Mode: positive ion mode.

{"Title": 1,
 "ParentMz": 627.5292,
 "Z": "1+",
 "data": [[91.054,34,"C7H7+"],[93.069,25,"C7H9+"],[95.085,57,"C7H11+"],[97.101,20,"C7H13+"],[105.069,29,"C8H9+"],[107.085,15,"C8H11+"],[109.100,35,"C8H13+"],[117.069,13,"C9H9+"],[119.085,38,"C9H11+"],[121.100,21,"C9H13+"],[123.116,17,"C9H15+"],[131.085,15,"C10H11+"],[133.100,32,"C10H13+"],[145.100,11,"C11H13+"],[147.116,13,"C11H15+"],[203.178,24,"C15H23+"],[341.302,100,"C21H41O3+"],[627.530,24,"C41H71O4+ precursor"]]}
Assignment: C41H71O4+; most likely C41H72O5 as [M+H-H2O]+. No structure assigned. Class: Glycerolipids. Eluted at 70.1 min.

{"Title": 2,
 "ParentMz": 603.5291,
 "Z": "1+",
 "data": [[93.069,28,"C7H9+"],[95.085,100,"C7H11+"],[97.100,50,"C7H13+"],[107.085,27,"C8H11+"],[109.100,61,"C8H13+"],[111.080,7,"C7H11O+"],[111.116,18,"C8H15+"],[121.100,64,"C9H13+"],[123.116,20,"C9H15+"],[135.116,55,"C10H15+"],[137.131,7,"C10H17+"],[139.110,4,"C9H15O+"],[149.131,25,"C11H17+"],[151.147,7,"C11H19+"],[163.147,8,"C12H19+"],[165.162,6,"C12H21+"],[247.240,7,"C18H31+"],[265.250,9,"C18H33O+"]]}
Assignment: Ion formula C39H71O4+; adduct and structure open. Class: Glycerolipids. Eluted at 68.7 min.

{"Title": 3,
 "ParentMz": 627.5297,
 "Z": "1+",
 "data": [[91.054,32,"C7H7+"],[93.069,23,"C7H9+"],[95.085,58,"C7H11+"],[97.101,19,"C7H13+"],[105.069,23,"C8H9+"],[107.085,18,"C8H11+"],[109.100,36,"C8H13+"],[117.069,11,"C9H9+"],[119.085,38,"C9H11+"],[121.100,18,"C9H13+"],[123.116,20,"C9H15+"],[131.085,13,"C10H11+"],[133.100,23,"C10H13+"],[135.116,14,"C10H15+"],[147.116,14,"C11H15+"],[203.178,20,"C15H23+"],[341.302,100,"C21H41O3+"],[627.530,27,"C41H71O4+ precursor"]]}
Assignment: C41H71O4+; most likely C41H72O5 as [M+H-H2O]+. No structure assigned. Eluted at 67.9 min.

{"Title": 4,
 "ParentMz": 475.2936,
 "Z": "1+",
 "data": [[251.044,15,"C12H12O4P+"],[307.107,67,"C16H20O4P+"],[363.168,100,"C20H28O4P+"],[419.231,42,"C24H36O4P+ (loss of C4H8)"]]}
Assignment: C28H44O4P+; most likely C28H43O4P as [M+H]+. No structure assigned. Class: Organic phosphoric acids and derivatives. Eluted at 66.4 min.
Structure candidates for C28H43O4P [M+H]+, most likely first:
  bis(2,4-ditert-butylphenyl) hydrogen phosphate, CC(C)(C)c1ccc(OP(=O)(O)Oc2ccc(C(C)(C)C)cc2C(C)(C)C)c(C(C)(C)C)c1: 36%
  something else: 64%

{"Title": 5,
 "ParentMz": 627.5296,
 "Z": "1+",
 "data": [[91.054,19,"C7H7+"],[93.069,15,"C7H9+"],[95.085,40,"C7H11+"],[97.101,13,"C7H13+"],[105.069,17,"C8H9+"],[107.085,9,"C8H11+"],[109.100,24,"C8H13+"],[111.116,8,"C8H15+"],[119.085,27,"C9H11+"],[121.100,13,"C9H13+"],[123.116,11,"C9H15+"],[131.085,9,"C10H11+"],[133.100,18,"C10H13+"],[145.100,8,"C11H13+"],[147.116,8,"C11H15+"],[203.178,15,"C15H23+"],[341.302,100,"C21H41O3+"],[627.529,29,"C41H71O4+ precursor"]]}
Assignment: C41H71O4+; most likely C41H72O5 as [M+H-H2O]+. No structure assigned. Eluted at 71.2 min.

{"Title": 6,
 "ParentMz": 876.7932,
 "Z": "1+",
 "data": [[95.085,19,"C7H11+"],[97.100,9,"C7H13+"],[109.100,15,"C8H13+"],[111.116,4,"C8H15+"],[121.100,11,"C9H13+"],[123.116,7,"C9H15+"],[135.116,10,"C10H15+"],[149.131,5,"C11H17+"],[184.072,21],[239.236,4,"C16H31O+"],[247.240,6,"C18H31+"],[265.250,19,"C18H33O+"],[339.285,4],[575.498,10,"C37H67O4+"],[576.503,10],[577.513,100,"C37H69O4+"],[603.529,44,"C39H71O4+"],[605.542,9]]}
Assignment: Level 3: TG 52:2 | C55H102O6 | [M+NH4]+. Eluted at 67.2 min.

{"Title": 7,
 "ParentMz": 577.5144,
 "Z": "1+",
 "data": [[93.069,13,"C7H9+"],[95.085,100,"C7H11+"],[97.101,41,"C7H13+"],[99.080,4],[107.085,14,"C8H11+"],[109.100,61,"C8H13+"],[111.116,14,"C8H15+"],[121.100,35,"C9H13+"],[123.116,24,"C9H15+"],[135.116,31,"C10H15+"],[137.131,10,"C10H17+"],[149.131,13,"C11H17+"],[151.147,6,"C11H19+"],[163.147,7,"C12H19+"],[165.162,4],[247.240,5,"C18H31+"],[265.250,7,"C18H33O+"],[577.512,12,"C37H69O4+ precursor"]]}
Assignment: Ion formula C37H69O4+; adduct and structure open. Class: Glycerolipids. Eluted at 66.3 min.

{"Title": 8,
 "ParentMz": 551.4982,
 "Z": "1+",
 "data": [[95.085,100,"C7H11+"],[97.100,32,"C7H13+"],[109.100,73,"C8H13+"],[111.116,12,"C8H15+"],[123.116,40,"C9H15+"],[125.131,6,"C9H17+"],[137.131,18,"C10H17+"],[151.147,7,"C11H19+"],[165.162,5,"C12H21+"],[221.225,6,"C16H29+"],[239.235,27,"C16H31O+"],[439.199,4],[495.263,4],[551.499,90,"C35H67O4+ precursor"]]}
Assignment: Ion formula C35H67O4+; adduct and structure open. Class: Glycerolipids. Eluted at 69.2 min.

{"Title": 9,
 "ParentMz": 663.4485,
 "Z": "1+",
 "data": [[439.200,20,"C26H32O4P+"],[495.262,100,"C30H40O4P+"],[551.325,41,"C34H48O4P+"],[607.386,10,"C38H56O4P+ (loss of C4H8)"]]}
Assignment: Tris(2,4-di-tert-butylphenyl)phosphate, C42H63O4P, [M+H]+, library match (level 2). SMILES c1c(C(C)(C)C)ccc(OP(=O)(Oc2ccc(C(C)(C)C)cc2C(C)(C)C)Oc2ccc(C(C)(C)C)cc2C(C)(C)C)c1C(C)(C)C. Eluted at 64.9 min.

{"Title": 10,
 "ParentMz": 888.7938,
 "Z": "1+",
 "data": [[95.085,24,"C7H11+"],[97.101,14,"C7H13+"],[107.085,4,"C8H11+"],[109.100,14,"C8H13+"],[111.116,7,"C8H15+"],[121.100,16,"C9H13+"],[123.116,8,"C9H15+"],[135.116,16,"C10H15+"],[149.131,8,"C11H17+"],[247.240,7,"C18H31+"],[251.235,9,"C17H31O+"],[265.251,23,"C18H33O+"],[283.017,5],[339.287,6,"C21H39O3+"],[575.498,8,"C37H67O4+"],[589.515,100,"C38H69O4+"],[603.530,42,"C39H71O4+"],[617.545,8,"C40H73O4+"]]}
Assignment: Lipid: TG 53:3 (C56H102O6, [M+NH4]+). Eluted at 68.1 min.

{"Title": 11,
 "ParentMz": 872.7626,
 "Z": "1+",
 "data": [[315.233,3],[523.488,28],[549.486,18],[551.529,5],[571.490,3],[573.491,24],[575.524,11,"C37H69NO3+•"],[577.522,31],[599.506,36],[601.531,10],[603.544,29],[627.539,20],[837.762,11],[855.761,100,"C55H101NO5+•"]]}
Assignment: Ion formula C55H102NO6+; adduct and structure open. Eluted at 67.1 min.

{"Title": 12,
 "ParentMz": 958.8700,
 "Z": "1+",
 "data": [[95.085,20,"C7H11+"],[97.100,15,"C7H13+"],[109.100,13,"C8H13+"],[111.116,10,"C8H15+"],[121.100,13,"C9H13+"],[123.116,8,"C9H15+"],[135.116,13,"C10H15+"],[149.131,7,"C11H17+"],[265.251,14,"C18H33O+"],[293.282,6,"C20H37O+"],[321.315,7],[339.282,5],[575.498,8,"C37H67O4+"],[577.518,5],[603.530,39,"C39H71O4+"],[631.560,37,"C41H75O4+"],[659.592,100,"C43H79O4+"],[687.628,8]]}
Assignment: Lipid: TG 58:3 (C61H112O6, [M+NH4]+). Eluted at 71.1 min.

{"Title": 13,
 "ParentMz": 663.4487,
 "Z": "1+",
 "data": [[439.200,22,"C26H32O4P+"],[495.262,100,"C30H40O4P+"],[551.324,43,"C34H48O4P+"],[607.386,10,"C38H56O4P+ (loss of C4H8)"]]}
Assignment: C42H63O4P, seen as [M+H]+. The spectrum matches Tris(2,4-di-tert-butylphenyl)phosphate, CC(C)(C)c1ccc(OP(=O)(Oc2ccc(C(C)(C)C)cc2C(C)(C)C)Oc2ccc(C(C)(C)C)cc2C(C)(C)C)c(C(C)(C)C)c1 (MSI level 2). Eluted at 66.0 min.

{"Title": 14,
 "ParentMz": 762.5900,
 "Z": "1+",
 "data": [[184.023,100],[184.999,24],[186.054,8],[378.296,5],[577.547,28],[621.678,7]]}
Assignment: Unassigned. Eluted at 63.8 min.

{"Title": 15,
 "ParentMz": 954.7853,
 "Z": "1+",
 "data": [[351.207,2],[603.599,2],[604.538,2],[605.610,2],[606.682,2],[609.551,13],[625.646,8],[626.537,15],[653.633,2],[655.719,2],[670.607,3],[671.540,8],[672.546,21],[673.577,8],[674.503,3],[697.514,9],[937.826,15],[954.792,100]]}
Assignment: Not annotated. Eluted at 67.1 min.

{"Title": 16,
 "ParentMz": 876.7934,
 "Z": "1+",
 "data": [[95.085,15,"C7H11+"],[97.101,9,"C7H13+"],[109.100,11,"C8H13+"],[111.116,5,"C8H15+"],[121.100,9,"C9H13+"],[123.116,6,"C9H15+"],[135.116,8,"C10H15+"],[137.131,4],[149.131,5,"C11H17+"],[239.235,4,"C16H31O+"],[247.240,6,"C18H31+"],[265.250,18,"C18H33O+"],[339.287,3],[575.500,10,"C37H67O4+"],[577.515,100,"C37H69O4+"],[603.530,43,"C39H71O4+"],[605.545,11,"C39H73O4+"]]}
Assignment: triacylglycerol; TG 52:2; C55H102O6; [M+NH4]+. Eluted at 69.2 min.

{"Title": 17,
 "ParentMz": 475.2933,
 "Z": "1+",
 "data": [[251.045,16,"C12H12O4P+"],[307.107,75,"C16H20O4P+"],[363.169,100,"C20H28O4P+"],[419.231,43,"C24H36O4P+ (loss of C4H8)"]]}
Assignment: C28H44O4P+; most likely C28H43O4P as [M+H]+. No structure assigned. Eluted at 64.0 min.
Structure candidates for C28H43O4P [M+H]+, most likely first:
  bis(2,4-ditert-butylphenyl) hydrogen phosphate, CC(C)(C)c1ccc(OP(=O)(O)Oc2ccc(C(C)(C)C)cc2C(C)(C)C)c(C(C)(C)C)c1: 36%
  something else: 64%

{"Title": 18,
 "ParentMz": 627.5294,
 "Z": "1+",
 "data": [[91.054,23,"C7H7+"],[93.069,15,"C7H9+"],[95.085,41,"C7H11+"],[97.100,13,"C7H13+"],[105.069,17,"C8H9+"],[107.085,8,"C8H11+"],[109.100,23,"C8H13+"],[117.069,7,"C9H9+"],[119.085,25,"C9H11+"],[121.100,12,"C9H13+"],[123.116,9,"C9H15+"],[131.084,11,"C10H11+"],[133.100,18,"C10H13+"],[147.115,9,"C11H15+"],[203.178,15,"C15H23+"],[341.302,100,"C21H41O3+"],[395.313,9,"C24H43O4+"],[627.528,28,"C41H71O4+ precursor"]]}
Assignment: C41H71O4+; most likely C41H72O5 as [M+H-H2O]+. No structure assigned. Class: Glycerolipids. Eluted at 69.1 min.

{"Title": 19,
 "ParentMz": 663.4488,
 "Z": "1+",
 "data": [[439.200,18,"C26H32O4P+"],[495.262,100,"C30H40O4P+"],[551.325,48,"C34H48O4P+"],[607.387,12,"C38H56O4P+ (loss of C4H8)"]]}
Assignment: Level 2: Tris(2,4-di-tert-butylphenyl)phosphate | C42H63O4P | [M+H]+ | CC(C)(C)c1ccc(OP(=O)(Oc2ccc(C(C)(C)C)cc2C(C)(C)C)Oc2ccc(C(C)(C)C)cc2C(C)(C)C)c(C(C)(C)C)c1. Eluted at 63.8 min.

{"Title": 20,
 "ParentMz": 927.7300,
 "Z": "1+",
 "data": [[91.053,1,"C7H7+"],[95.085,3,"C7H11+"],[109.100,2,"C8H13+"],[121.100,1,"C9H13+"],[123.116,1,"C9H15+"],[135.116,1,"C10H15+"],[184.071,2],[239.234,1,"C16H31O+"],[265.251,2,"C18H33O+"],[351.226,13,"C22H32NaO2+"],[577.515,19],[599.496,17,"C37H68NaO4+"],[623.498,8],[643.457,1],[645.480,21,"C41H66NaO4+"],[649.513,8],[671.495,22,"C43H68NaO4+"],[927.733,100,"C59H100NaO6+ precursor"]]}
Assignment: Ion formula probably C59H100NaO6+. Eluted at 66.9 min.

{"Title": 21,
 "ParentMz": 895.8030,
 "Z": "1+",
 "data": [[95.085,6,"C7H11+"],[109.100,4,"C8H13+"],[131.085,6,"C10H11+"],[145.100,6,"C11H13+"],[159.116,6,"C12H15+"],[173.131,7,"C13H17+"],[187.147,7,"C14H19+"],[201.162,20,"C15H21+"],[213.162,5,"C16H21+"],[215.178,17,"C16H23+"],[229.193,5,"C17H25+"],[285.256,6,"C21H33+"],[295.240,19,"C22H31+"],[313.250,100,"C22H33O+"],[341.303,4,"C21H41O3+"],[369.276,9,"C25H37O2+"],[565.551,17,"C37H73O3+"],[895.802,21,"C59H107O5+ precursor"]]}
Assignment: C59H107O5+; most likely C59H106O5 as [M+H]+. No structure assigned. Eluted at 71.0 min.

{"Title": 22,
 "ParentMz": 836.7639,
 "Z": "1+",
 "data": [[95.085,32,"C7H11+"],[97.101,15,"C7H13+"],[109.100,23,"C8H13+"],[111.116,11,"C8H15+"],[121.100,8,"C9H13+"],[123.116,16,"C9H15+"],[137.132,10,"C10H17+"],[184.072,43],[239.235,12,"C16H31O+"],[265.251,12,"C18H33O+"],[523.469,16,"C33H63O4+"],[537.484,76,"C34H65O4+"],[549.483,29,"C35H65O4+"],[551.499,12,"C35H67O4+"],[563.499,100,"C36H67O4+"],[565.514,20,"C36H69O4+"],[577.515,54,"C37H69O4+"],[591.530,30,"C38H71O4+"]]}
Assignment: triacylglycerol; TG 49:1; C52H98O6; [M+NH4]+. Only the total of carbons and double bonds is known. Eluted at 68.2 min.

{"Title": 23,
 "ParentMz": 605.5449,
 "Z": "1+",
 "data": [[93.069,16,"C7H9+"],[95.085,100,"C7H11+"],[96.088,3],[97.101,47,"C7H13+"],[107.085,14,"C8H11+"],[109.100,63,"C8H13+"],[111.116,18,"C8H15+"],[121.100,36,"C9H13+"],[123.116,28,"C9H15+"],[135.116,31,"C10H15+"],[137.131,8,"C10H17+"],[149.131,15,"C11H17+"],[151.147,4],[163.147,4,"C12H19+"],[165.162,4,"C12H21+"],[247.240,3],[265.250,4],[605.544,4,"C39H73O4+ precursor"]]}
Assignment: Ion formula C39H73O4+; adduct and structure open. Eluted at 70.1 min.

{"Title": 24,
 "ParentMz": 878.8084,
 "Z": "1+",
 "data": [[95.085,27,"C7H11+"],[97.101,13,"C7H13+"],[109.100,22,"C8H13+"],[111.116,7,"C8H15+"],[121.100,7,"C9H13+"],[123.116,14,"C9H15+"],[135.116,7,"C10H15+"],[137.131,8,"C10H17+"],[184.072,9],[239.235,10,"C16H31O+"],[265.250,16,"C18H33O+"],[267.267,8,"C18H35O+"],[313.271,6,"C19H37O3+"],[341.303,6,"C21H41O3+"],[577.515,100,"C37H69O4+"],[579.530,98,"C37H71O4+"],[605.545,82,"C39H73O4+"],[607.562,7,"C39H75O4+"]]}
Assignment: Lipid: TG 52:1 (C55H104O6, [M+NH4]+). Eluted at 71.2 min.

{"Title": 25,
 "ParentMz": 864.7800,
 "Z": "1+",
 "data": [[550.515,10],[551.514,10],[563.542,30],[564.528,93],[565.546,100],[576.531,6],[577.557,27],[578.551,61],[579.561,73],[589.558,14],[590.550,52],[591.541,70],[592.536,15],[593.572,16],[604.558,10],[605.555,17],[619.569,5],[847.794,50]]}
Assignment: No annotation. Eluted at 68.3 min.

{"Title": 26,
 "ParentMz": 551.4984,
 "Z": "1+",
 "data": [[95.085,100,"C7H11+"],[97.100,31,"C7H13+"],[109.100,71,"C8H13+"],[111.116,13,"C8H15+"],[123.116,43,"C9H15+"],[125.131,4,"C9H17+"],[137.131,19,"C10H17+"],[151.147,7,"C11H19+"],[165.162,5,"C12H21+"],[221.224,8,"C16H29+"],[239.235,29,"C16H31O+"],[383.136,3],[439.200,8],[495.261,10],[551.499,100,"C35H67O4+ precursor"]]}
Assignment: Ion formula C35H67O4+; adduct and structure open. Eluted at 71.3 min.

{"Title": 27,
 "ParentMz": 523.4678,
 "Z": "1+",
 "data": [[95.085,70,"C7H11+"],[97.101,21,"C7H13+"],[109.100,50,"C8H13+"],[111.116,14,"C8H15+"],[123.116,30,"C9H15+"],[125.132,3,"C9H17+"],[137.131,16,"C10H17+"],[151.147,4,"C11H19+"],[184.072,6],[193.194,3,"C14H25+"],[211.204,22,"C14H27O+"],[221.225,3,"C16H29+"],[239.235,15,"C16H31O+"],[523.468,100,"C33H63O4+ precursor"]]}
Assignment: Ion formula C33H63O4+; adduct and structure open. Class: Glycerolipids. Eluted at 67.9 min.

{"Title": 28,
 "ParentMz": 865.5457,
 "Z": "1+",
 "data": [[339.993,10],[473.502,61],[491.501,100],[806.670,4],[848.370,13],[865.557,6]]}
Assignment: Unknown. Eluted at 66.2 min.

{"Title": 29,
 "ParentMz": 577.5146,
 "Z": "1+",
 "data": [[93.069,10,"C7H9+"],[95.085,100,"C7H11+"],[97.101,45,"C7H13+"],[107.085,10,"C8H11+"],[109.100,64,"C8H13+"],[111.116,20,"C8H15+"],[121.100,35,"C9H13+"],[123.116,30,"C9H15+"],[135.116,35,"C10H15+"],[137.131,15,"C10H17+"],[149.131,18,"C11H17+"],[151.147,8,"C11H19+"],[163.147,7,"C12H19+"],[165.162,7,"C12H21+"],[239.235,13,"C16H31O+"],[247.240,11,"C18H31+"],[265.251,22,"C18H33O+"],[577.514,84,"C37H69O4+ precursor"]]}
Assignment: Ion formula C37H69O4+; adduct and structure open. Eluted at 69.6 min.

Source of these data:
Sample origin: Homo sapiens
Acquired on: LTQ Orbitrap Velos
Preparation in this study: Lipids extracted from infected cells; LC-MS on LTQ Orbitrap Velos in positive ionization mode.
Strain: 2B4
Method: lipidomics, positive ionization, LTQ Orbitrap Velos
Time: 0 h post-infection
Material: cells
Treatment: icSARS-CoV delta ORF6 mutant infection
Dose: MOI 5
Title: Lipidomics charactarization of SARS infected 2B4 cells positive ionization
Keywords: proteomics
Repository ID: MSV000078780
